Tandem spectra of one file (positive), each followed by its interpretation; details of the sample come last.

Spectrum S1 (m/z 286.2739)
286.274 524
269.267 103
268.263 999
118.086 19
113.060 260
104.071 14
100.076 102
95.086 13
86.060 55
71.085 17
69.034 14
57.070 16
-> C17H36NO2+; most likely C17H35NO2 as [M+H]+. No structure assigned. RT 5.7 min.
Peaks:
286.274: precursor
268.263: C17H34NO+
113.060: C6H9O2+
100.076: C5H10NO+
86.060: C4H8NO+

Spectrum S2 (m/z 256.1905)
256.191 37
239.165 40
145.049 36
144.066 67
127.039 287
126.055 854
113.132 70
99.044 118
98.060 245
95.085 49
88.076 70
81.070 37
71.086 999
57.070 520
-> Ion formula C14H26NO3+; adduct and structure open. RT 5.6 min.
Peaks:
256.191: precursor
144.066: C6H10NO3+
127.039: C6H7O3+
126.055: C6H8NO2+
113.132: C8H17+
99.044: C5H7O2+
98.060: C5H8NO+
95.085: C7H11+
88.076: C4H10NO+
71.086: C5H11+
57.070: C4H9+

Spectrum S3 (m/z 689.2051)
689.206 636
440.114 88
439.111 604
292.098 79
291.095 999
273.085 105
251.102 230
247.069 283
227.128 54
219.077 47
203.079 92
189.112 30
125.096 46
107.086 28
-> Unassigned. RT 5.7 min.

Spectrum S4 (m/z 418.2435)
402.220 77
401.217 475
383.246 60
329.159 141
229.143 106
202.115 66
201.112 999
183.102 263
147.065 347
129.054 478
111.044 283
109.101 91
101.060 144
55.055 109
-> Ion formula C20H36NO8+; adduct and structure open. RT 5.6 min.
Peaks:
401.217: C20H33O8+
329.159: C16H25O7+
229.143: C12H21O4+
201.112: C10H17O4+
183.102: C10H15O3+
147.065: C6H11O4+
129.054: C6H9O3+
111.044: C6H7O2+
109.101: C8H13+
101.060: C5H9O2+
55.055: C4H7+

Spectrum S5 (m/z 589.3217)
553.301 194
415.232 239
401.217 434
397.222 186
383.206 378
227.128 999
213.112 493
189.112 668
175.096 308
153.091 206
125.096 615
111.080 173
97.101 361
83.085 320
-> Ion formula C29H49O12+; adduct and structure open. Class: Glycerolipids. RT 5.6 min.
Peaks:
553.301: C29H45O10+
415.232: C21H35O8+
401.217: C20H33O8+
397.222: C21H33O7+
383.206: C20H31O7+
227.128: C12H19O4+
213.112: C11H17O4+
189.112: C9H17O4+
175.096: C8H15O4+
153.091: C9H13O2+
125.096: C8H13O+
111.080: C7H11O+
97.101: C7H13+
83.085: C6H11+

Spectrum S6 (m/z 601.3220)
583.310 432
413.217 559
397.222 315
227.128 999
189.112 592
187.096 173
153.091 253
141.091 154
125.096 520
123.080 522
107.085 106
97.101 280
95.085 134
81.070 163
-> C30H49O12+; most likely C30H48O12 as [M+H]+. No structure assigned. RT 5.6 min.
Peaks:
583.310: C30H47O11+
413.217: C21H33O8+
397.222: C21H33O7+
227.128: C12H19O4+
189.112: C9H17O4+
187.096: C9H15O4+
153.091: C9H13O2+
141.091: C8H13O2+
125.096: C8H13O+
123.080: C8H11O+
107.085: C8H11+
97.101: C7H13+
95.085: C7H11+
81.070: C6H9+

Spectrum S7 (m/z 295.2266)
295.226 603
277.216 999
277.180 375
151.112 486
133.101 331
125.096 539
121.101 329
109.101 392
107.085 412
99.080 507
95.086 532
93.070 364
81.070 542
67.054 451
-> Ion formula C18H31O3+; adduct and structure open. RT 5.7 min.
Peaks:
295.226: precursor
277.216: C18H29O2+
151.112: C10H15O+
133.101: C10H13+
125.096: C8H13O+
121.101: C9H13+
109.101: C8H13+
107.085: C8H11+
99.080: C6H11O+
95.086: C7H11+
93.070: C7H9+
81.070: C6H9+
67.054: C5H7+

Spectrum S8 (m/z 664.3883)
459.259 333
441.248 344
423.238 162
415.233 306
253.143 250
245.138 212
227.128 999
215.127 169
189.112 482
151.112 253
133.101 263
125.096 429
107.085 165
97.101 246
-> C32H58NO13+; most likely C32H54O13 as [M+NH4]+. No structure assigned. RT 5.6 min.
Peaks:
459.259: C23H39O9+
441.248: C23H37O8+
415.233: C21H35O8+
253.143: C14H21O4+
245.138: C12H21O5+
227.128: C12H19O4+
215.127: C11H19O4+
189.112: C9H17O4+
151.112: C10H15O+
133.101: C10H13+
125.096: C8H13O+
107.085: C8H11+
97.101: C7H13+

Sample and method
Source given for the study: built environment
Acquired on: Q Exactive
Sample: surface location: couch_Rarmrest; method: C18 positive ESI Q Exactive Plus; material: wood surface swab; setting: teaching building; extract: 50% ethanol
Project: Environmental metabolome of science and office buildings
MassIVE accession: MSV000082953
